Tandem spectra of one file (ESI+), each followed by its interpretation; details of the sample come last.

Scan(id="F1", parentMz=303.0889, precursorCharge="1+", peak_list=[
    (164.0266, 26, "C9H7ClN+"),
    (217.0542, 25),
    (221.1077, 27, "C15H13N2+ (CH3ClO2 lost)"),
    (222.1139, 21),
    (230.0587, 41),
    (235.0862, 49, "C15H11N2O+ (CH5ClO lost)"),
    (244.0524, 34, "C14H11ClNO+ (C2H5NO lost)"),
    (249.1029, 59, "C16H13N2O+ (H3ClO lost)"),
    (250.1094, 100, "C16H14N2O+•"),
    (251.1129, 21),
    (257.0840, 24, "C15H14ClN2+ (CH2O2 lost)"),
    (270.0546, 55, "C15H11ClN2O+•"),
    (272.0496, 27),
    (285.0798, 32, "C16H14ClN2O+ (H2O lost)")
])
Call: Ion C16H16ClN2O2+; neutral C16H15ClN2O2, RDBE 10; structure open. Retention time: 200 s.

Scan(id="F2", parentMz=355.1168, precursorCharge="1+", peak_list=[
    (114.1289, 12),
    (235.0763, 9, "C16H11O2+"),
    (239.0695, 100, "C15H11O3+"),
    (240.0748, 12),
    (249.0901, 19, "C17H13O2+"),
    (253.0873, 13, "C16H13O3+"),
    (266.0579, 14, "C16H10O4+•"),
    (267.1015, 15, "C17H15O3+ (C3H4O3 lost)"),
    (277.0860, 11, "C18H13O3+ (C2H6O3 lost)"),
    (281.0804, 73, "C17H13O4+ (C3H6O2 lost)"),
    (282.0841, 13),
    (294.0876, 8),
    (308.1033, 13, "C19H16O4+•"),
    (309.1098, 16)
])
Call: C20H19O6+; most likely C20H18O6 as [M+H]+. No structure assigned. Estimated probability 0.95. Retention time: 219 s.
Ranked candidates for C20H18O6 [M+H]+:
  Viridiol, COC1C(O)c2coc3c2C(C)(c2ccc4c(c2C3=O)CCC4=O)C1O (38%)
  B-norviridiol lactone, COC1C(O)c2coc(=O)c3c2C(C)(c2ccc4c(c2-3)CCC4=O)C1O (6%)
  something else (56%)

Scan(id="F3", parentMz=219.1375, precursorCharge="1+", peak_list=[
    (105.0707, 61, "C8H9+"),
    (115.0536, 29, "C9H7+"),
    (117.0693, 61, "C9H9+"),
    (119.0864, 29, "C9H11+"),
    (129.0692, 47, "C10H9+ (C4H10O2 lost)"),
    (131.0850, 100, "C10H11+ (C4H8O2 lost)"),
    (135.0453, 31),
    (143.0855, 40, "C11H11+ (C3H8O2 lost)"),
    (145.1004, 53, "C11H13+ (C3H6O2 lost)"),
    (159.0799, 36, "C11H11O+ (C3H8O lost)"),
    (159.1163, 73, "C12H15+ (C2H4O2 lost)"),
    (167.0353, 56),
    (173.1330, 44, "C13H17+ (CH2O2 lost)"),
    (191.0690, 34)
])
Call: Composition C14H19O2+; not identified further. Estimated probability 1.00. Retention time: 233 s.

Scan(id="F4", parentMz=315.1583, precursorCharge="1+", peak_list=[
    (145.0654, 4),
    (157.0648, 5, "C11H9O+"),
    (159.0817, 2),
    (171.0812, 5, "C12H11O+"),
    (187.0753, 100, "C12H11O2+"),
    (188.0796, 14),
    (199.0752, 17, "C13H11O2+"),
    (200.0790, 3),
    (209.1336, 3),
    (213.0910, 21, "C14H13O2+"),
    (214.0927, 5),
    (227.1421, 3),
    (269.1543, 3),
    (315.1580, 4, "precursor")
])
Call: Composition C19H23O4+; not identified further. Estimated probability 1.00. Retention time: 278 s.

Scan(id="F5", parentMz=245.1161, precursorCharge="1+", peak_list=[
    (115.0522, 7),
    (117.0679, 18),
    (121.0298, 6),
    (124.0868, 12),
    (147.0410, 12),
    (152.0430, 7),
    (153.0110, 7),
    (161.0617, 6),
    (175.0398, 100, "C10H7O3+ (C5H10 lost)"),
    (176.0462, 18, "C10H8O3+•"),
    (183.1237, 8),
    (187.0653, 7),
    (205.0218, 7),
    (235.1670, 9)
])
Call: Composition C15H17O3+; not identified further. Estimated probability 0.95. Retention time: 332 s.

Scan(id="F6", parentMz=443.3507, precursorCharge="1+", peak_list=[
    (109.1005, 41, "C8H13+"),
    (119.0868, 48),
    (123.1168, 39, "C9H15+"),
    (133.1011, 51, "C10H13+"),
    (135.1192, 41),
    (157.1032, 47),
    (173.0954, 49, "C12H13O+"),
    (175.1116, 78, "C12H15O+"),
    (191.1095, 43),
    (285.1849, 61, "C19H25O2+"),
    (287.2000, 75, "C19H27O2+"),
    (381.3145, 43, "C27H41O+ (C2H6O2 lost)"),
    (399.3248, 100, "C27H43O2+ (C2H4O lost)"),
    (443.3546, 43, "precursor")
])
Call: Composition C29H47O3+; not identified further. Class: Steroids and steroid derivatives. Estimated probability 1.00. Retention time: 339 s.

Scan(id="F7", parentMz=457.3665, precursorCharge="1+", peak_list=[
    (95.0872, 31),
    (107.0847, 47, "C8H11+"),
    (133.1041, 25),
    (135.1160, 28, "C10H15+"),
    (161.1341, 33),
    (163.1482, 80, "C12H19+"),
    (175.1494, 33),
    (177.1645, 41, "C13H21+"),
    (189.1633, 81, "C14H21+"),
    (191.1807, 85, "C14H23+"),
    (203.1785, 100, "C15H23+"),
    (231.2107, 31, "C17H27+"),
    (297.2556, 34),
    (411.3616, 89, "C29H47O+ (CH2O2 lost)")
])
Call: C30H49O3+; most likely C30H48O3 as [M+H]+. No structure assigned. Class: Prenol lipids. Estimated probability 0.97. Retention time: 433 s.
Ranked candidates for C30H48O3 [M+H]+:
  Oleanolic acid, CC1(C)CCC2(C(=O)O)CCC3(C)C(=CCC4C5(C)CCC(O)C(C)(C)C5CCC43C)C2C1 (14%)
  Ursolic acid, CC1CCC2(C(=O)O)CCC3(C)C(=CCC4C5(C)CCC(O)C(C)(C)C5CCC43C)C2C1C (6%)
  28-oxoallobetulin, CC1(C)CCC23CCC4(C)C(CCC5C6(C)CCC(O)C(C)(C)C6CCC54C)C2C1OC3=O (4%)
  something else (76%)

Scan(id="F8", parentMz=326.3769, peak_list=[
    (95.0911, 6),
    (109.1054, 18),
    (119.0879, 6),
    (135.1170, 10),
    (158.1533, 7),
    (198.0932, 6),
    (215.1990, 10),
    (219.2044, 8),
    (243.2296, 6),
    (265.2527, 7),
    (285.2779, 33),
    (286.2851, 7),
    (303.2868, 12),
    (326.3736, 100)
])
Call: Unassigned. Retention time: 493 s.

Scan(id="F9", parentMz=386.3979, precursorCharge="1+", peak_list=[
    (282.3154, 80, "C19H40N+"),
    (283.3184, 13),
    (284.3306, 90, "C19H42N+"),
    (285.3340, 17),
    (296.3330, 2),
    (300.3259, 100, "C19H42NO+ (C5H10O lost)"),
    (301.3304, 14),
    (338.3766, 2),
    (339.3834, 2),
    (368.3888, 21, "C24H50NO+ (H2O lost)"),
    (369.3909, 5)
])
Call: C24H52NO2+; most likely C24H51NO2 as [M+H]+. No structure assigned. Estimated probability 0.72. Retention time: 560 s.

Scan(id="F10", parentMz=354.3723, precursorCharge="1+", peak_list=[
    (95.0867, 1),
    (99.1036, 1),
    (99.1210, 1),
    (254.2421, 1),
    (336.3632, 4, "C23H46N+ (H2O lost)"),
    (352.3682, 1),
    (354.3729, 100)
])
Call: Composition C23H48NO+; not identified further. Estimated probability 0.94. Retention time: 574 s.

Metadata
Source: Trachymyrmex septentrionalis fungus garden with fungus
Mass spectrometer: maXis
Strain: JKS1884
Method: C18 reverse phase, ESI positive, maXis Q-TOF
Extract: dichloromethane-methanol 2:1
Material: fungus garden
Data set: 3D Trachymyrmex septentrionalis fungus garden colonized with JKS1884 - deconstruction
